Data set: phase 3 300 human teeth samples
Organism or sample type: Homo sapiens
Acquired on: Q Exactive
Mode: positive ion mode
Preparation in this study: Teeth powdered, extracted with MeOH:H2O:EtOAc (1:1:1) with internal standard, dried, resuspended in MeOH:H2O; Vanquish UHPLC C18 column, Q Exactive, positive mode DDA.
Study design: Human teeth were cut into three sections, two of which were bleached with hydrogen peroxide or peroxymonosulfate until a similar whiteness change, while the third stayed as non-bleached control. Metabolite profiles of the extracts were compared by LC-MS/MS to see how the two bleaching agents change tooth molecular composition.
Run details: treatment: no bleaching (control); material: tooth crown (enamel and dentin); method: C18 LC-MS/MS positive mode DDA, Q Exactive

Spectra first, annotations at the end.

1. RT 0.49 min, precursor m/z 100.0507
strong (>30%): 72.045 73.040 [C2H5N2O+ loss of HCN] 100.051 [precursor]
medium (5-30%): 55.055 57.045 [C2H5N2+ loss of HNCO] 58.053 71.050 81.070 83.024 [C3H3N2O+ loss of NH3] 83.049 98.071
2. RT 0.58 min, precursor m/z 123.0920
strong (>30%): 123.092 [precursor]
medium (5-30%): 79.054 [C6H7+ loss of CH4N2] 81.045 [C4H5N2+ loss of C3H6]
weak (<5%): 67.055 [C5H7+ loss of C2H4N2] 82.066 [C5H8N+ loss of C2H3N] 95.061 [C5H7N2+ loss of C2H4] 102.127 105.034
3. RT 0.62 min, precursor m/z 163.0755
strong (>30%): 105.034 [C7H5O+ loss of C3H6O] 163.075 [precursor]
medium (5-30%): 84.960
weak (<5%): 57.070 65.945 116.071
4. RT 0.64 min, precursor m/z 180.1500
strong (>30%): 111.092 [C6H11N2+ loss of C4H7N] 180.150 [precursor]
medium (5-30%): 70.066 [C4H8N+] 111.969
weak (<5%): 94.065 105.034 135.056 139.964 163.123
5. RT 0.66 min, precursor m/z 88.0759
strong (>30%): 70.066 [C4H8N+ loss of H2O] 88.076 [precursor]
medium (5-30%): 53.039 [C4H5+ loss of H2O + NH3] 71.050 [C4H7O+ loss of NH3]
weak (<5%): 56.965
6. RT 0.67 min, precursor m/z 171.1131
strong (>30%): 72.081 [C4H10N+ loss of C4H5NO2] 129.103 [C6H13N2O+ loss of C2H2O]
medium (5-30%): 70.066 [C4H8N+] 84.081 [C5H10N+ loss of C3H5NO2] 84.960 100.112 [C6H14N+ loss of C2HNO2] 111.081 [C7H11O+ loss of CH4N2O] 112.076 [C6H10NO+ loss of C2H5NO] 125.096 126.091 [C7H12NO+ loss of CH3NO] 130.967 148.977 154.086 [C8H12NO2+ loss of NH3] 171.113 [precursor]
7. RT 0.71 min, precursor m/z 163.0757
strong (>30%): 105.034 [C7H5O+ loss of C3H6O] 146.061 163.075 [precursor]
weak (<5%): 78.905 116.072 118.066 145.076
8. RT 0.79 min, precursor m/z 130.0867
strong (>30%): 70.066 [C4H8N+ loss of C2H4O2] 85.065 [C5H9O+ loss of CH3NO] 98.060 [C5H8NO+ loss of CH4O]
medium (5-30%): 55.055 [C4H7+ loss of C2H5NO2] 78.997 88.953 97.008 130.087 [precursor]
weak (<5%): 61.029 71.049 84.960 88.076 107.951 120.024
9. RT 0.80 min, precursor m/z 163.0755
strong (>30%): 105.034 [C7H5O+ loss of C3H6O] 163.075 [precursor]
weak (<5%): 84.960 106.037 116.071 117.927
10. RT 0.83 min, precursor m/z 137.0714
strong (>30%): 137.071 [precursor]
medium (5-30%): 95.061 [C5H7N2+ loss of C2H2O] 105.070 109.076 [C6H9N2+ loss of CO] 110.060 [C6H8NO+ loss of HCN]
weak (<5%): 67.054 68.050 [C4H6N+ loss of C3H3NO] 77.979 82.065 [C5H8N+ loss of C2HNO] 92.049 [C6H6N+ loss of CH3NO] 94.065 [C6H8N+ loss of HNCO] 96.068 96.081
11. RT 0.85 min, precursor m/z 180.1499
strong (>30%): 111.092 [C6H11N2+ loss of C4H7N] 180.150 [precursor]
medium (5-30%): 70.066 [C4H8N+] 111.969
weak (<5%): 94.065 105.034 112.095 123.045 139.964 162.056
12. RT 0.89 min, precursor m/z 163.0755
strong (>30%): 105.034 [C7H5O+ loss of C3H6O] 163.076 [precursor]
medium (5-30%): 146.060
weak (<5%): 84.960 116.071
13. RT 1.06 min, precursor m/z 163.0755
strong (>30%): 105.034 [C7H5O+ loss of C3H6O] 163.075 [precursor]
medium (5-30%): 84.960
weak (<5%): 89.060 106.037 116.070
14. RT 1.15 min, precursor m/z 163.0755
strong (>30%): 105.034 [C7H5O+ loss of C3H6O] 163.076 [precursor]
weak (<5%): 83.876 84.960 90.948 106.037 124.867
15. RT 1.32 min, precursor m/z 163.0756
strong (>30%): 105.034 [C7H5O+ loss of C3H6O] 163.076 [precursor]
medium (5-30%): 89.060
weak (<5%): 67.914 73.029 84.960 106.037 116.071 124.849 141.167
16. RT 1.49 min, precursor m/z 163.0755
strong (>30%): 105.034 [C7H5O+ loss of C3H6O] 163.076 [precursor]
weak (<5%): 84.960 101.890 105.071 110.965 147.044 [C9H7O2+ loss of CH4]
17. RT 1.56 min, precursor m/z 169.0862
strong (>30%): 81.070 [C6H9+ loss of C3H4O3] 109.065 [C7H9O+ loss of C2H4O2] 123.081 [C8H11O+ loss of CH2O2]
medium (5-30%): 95.086 [C7H11+ loss of C2H2O3] 110.068 111.044 [C6H7O2+ loss of C3H6O] 124.076 127.076 [C7H11O2+ loss of C2H2O] 128.020 146.030 169.086 [precursor]
weak (<5%): 107.086 123.117 151.076 [C9H11O2+ loss of H2O]
18. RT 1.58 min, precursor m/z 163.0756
strong (>30%): 105.034 [C7H5O+ loss of C3H6O] 163.075 [precursor]
weak (<5%): 57.070 84.960 116.070 122.022
19. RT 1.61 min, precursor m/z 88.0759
strong (>30%): 70.066 [C4H8N+ loss of H2O] 88.076 [precursor]
medium (5-30%): 53.039 [C4H5+ loss of H2O + NH3] 71.050 [C4H7O+ loss of NH3]
weak (<5%): 56.965 60.045
20. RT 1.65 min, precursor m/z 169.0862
strong (>30%): 81.070 [C6H9+ loss of C3H4O3] 109.065 [C7H9O+ loss of C2H4O2] 111.044 [C6H7O2+ loss of C3H6O] 123.081 [C8H11O+ loss of CH2O2]
medium (5-30%): 79.054 [C6H7+ loss of C3H6O3] 95.085 [C7H11+ loss of C2H2O3] 107.086 [C8H11+ loss of CH2O3] 110.009 124.076 127.076 [C7H11O2+ loss of C2H2O] 128.020 146.030 151.076 [C9H11O2+ loss of H2O] 169.087 [precursor]

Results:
1 (100.0507): Likely formula C3H5N3O ([M+H]+, ion C3H6N3O+).
2 (123.0920): Likely formula C7H10N2 ([M+H]+, ion C7H11N2+). Estimated probability 0.85.
Candidates for C7H10N2 [M+H]+, with the chance of each: 2-Propylpyrazine, CCCc1cnccn1 0.13; 5-(2-methylprop-1-enyl)-1H-imidazole, CC(C)=Cc1cnc[nH]1 0.04; not listed 0.83
3 (163.0755): Likely formula C10H10O2 ([M+H]+, ion C10H11O2+). Estimated probability 0.94.
Candidates for C10H10O2 [M+H]+, with the chance of each: Allyl benzoate, C=CCOC(=O)c1ccccc1 0.30; Benzoylacetone, CC(=O)CC(=O)c1ccccc1 0.05; 1-(7-methoxycyclohepta-1,3,4,6-tetraen-1-yl)ethanone, COC1=CC=C=CC=C1C(C)=O 0.03; not listed 0.62
4 (180.1500): Composition C10H18N3+; not identified further.
5 (88.0759): Likely formula C4H9NO ([M+H]+, ion C4H10NO+).
Candidates for C4H9NO [M+H]+, with the chance of each: 3-aminobut-3-en-2-ol, C=C(N)C(C)O 0.12; 1-aminobut-3-en-1-ol, C=CCC(N)O 0.04; 2-methylazetidin-2-ol, CC1(O)CCN1 0.04; not listed 0.80
6 (171.1131): Composition C8H15N2O2+; not identified further. Estimated probability 1.00.
7 (163.0757): Composition C10H11O2+; not identified further.
Candidates for C10H10O2 [M+H]+, with the chance of each: Benzoylacetone, CC(=O)CC(=O)c1ccccc1 0.27; Allyl benzoate, C=CCOC(=O)c1ccccc1 0.06; not listed 0.67
8 (130.0867): Composition C6H12NO2+; not identified further. Estimated probability 1.00.
9 (163.0755): Likely formula C10H10O2 ([M+H]+, ion C10H11O2+).
Candidates for C10H10O2 [M+H]+, with the chance of each: 1-(7-methoxycyclohepta-1,3,4,6-tetraen-1-yl)ethanone, COC1=CC=C=CC=C1C(C)=O 0.18; Allyl benzoate, C=CCOC(=O)c1ccccc1 0.10; Benzoylacetone, CC(=O)CC(=O)c1ccccc1 0.07; not listed 0.65
10 (137.0714): Composition C7H9N2O+; not identified further.
11 (180.1499): Composition C10H18N3+; not identified further.
12 (163.0755): Composition C10H11O2+; not identified further. Estimated probability 1.00.
Candidates for C10H10O2 [M+H]+, with the chance of each: Benzoylacetone, CC(=O)CC(=O)c1ccccc1 0.48; Allyl benzoate, C=CCOC(=O)c1ccccc1 0.10; not listed 0.42
13 (163.0755): Composition C10H11O2+; not identified further. Possibly formed in the source. Estimated probability 1.00.
14 (163.0755): Composition C10H11O2+; not identified further.
Candidates for C10H10O2 [M+H]+, with the chance of each: Benzoylacetone, CC(=O)CC(=O)c1ccccc1 0.48; Allyl benzoate, C=CCOC(=O)c1ccccc1 0.10; not listed 0.42
15 (163.0756): Composition C10H11O2+; not identified further. Estimated probability 1.00.
Candidates for C10H10O2 [M+H]+, with the chance of each: Benzoylacetone, CC(=O)CC(=O)c1ccccc1 0.48; Allyl benzoate, C=CCOC(=O)c1ccccc1 0.10; not listed 0.42
16 (163.0755): Likely formula C10H10O2 ([M+H]+, ion C10H11O2+). Estimated probability 0.97.
Candidates for C10H10O2 [M+H]+, with the chance of each: Allyl benzoate, C=CCOC(=O)c1ccccc1 0.20; Benzoylacetone, CC(=O)CC(=O)c1ccccc1 0.06; 1-(7-methoxycyclohepta-1,3,4,6-tetraen-1-yl)ethanone, COC1=CC=C=CC=C1C(C)=O 0.05; not listed 0.69
17 (169.0862): Composition C9H13O3+; not identified further.
18 (163.0756): Likely formula C10H10O2 ([M+H]+, ion C10H11O2+).
Candidates for C10H10O2 [M+H]+, with the chance of each: Allyl benzoate, C=CCOC(=O)c1ccccc1 0.32; Benzoylacetone, CC(=O)CC(=O)c1ccccc1 0.06; 1-(7-methoxycyclohepta-1,3,4,6-tetraen-1-yl)ethanone, COC1=CC=C=CC=C1C(C)=O 0.04; not listed 0.58
19 (88.0759): Likely formula C4H9NO ([M+H]+, ion C4H10NO+). Estimated probability 0.86.
Candidates for C4H9NO [M+H]+, with the chance of each: 3-aminobut-3-en-2-ol, C=C(N)C(C)O 0.12; 1-aminobut-3-en-1-ol, C=CCC(N)O 0.04; 2-methylazetidin-2-ol, CC1(O)CCN1 0.04; not listed 0.80
20 (169.0862): Likely formula C9H12O3 ([M+H]+, ion C9H13O3+).
Candidates for C9H12O3 [M+H]+, with the chance of each: 3-methyl-2-(3-oxobutyl)-2H-furan-5-one, CC(=O)CCC1OC(=O)C=C1C 0.13; 3,5-dimethyl-5-(2-oxopropyl)furan-2-one, CC(=O)CC1(C)C=C(C)C(=O)O1 0.05; CC(=O)CCC1=C(C)COC1=O (in silico) 0.04; not listed 0.78
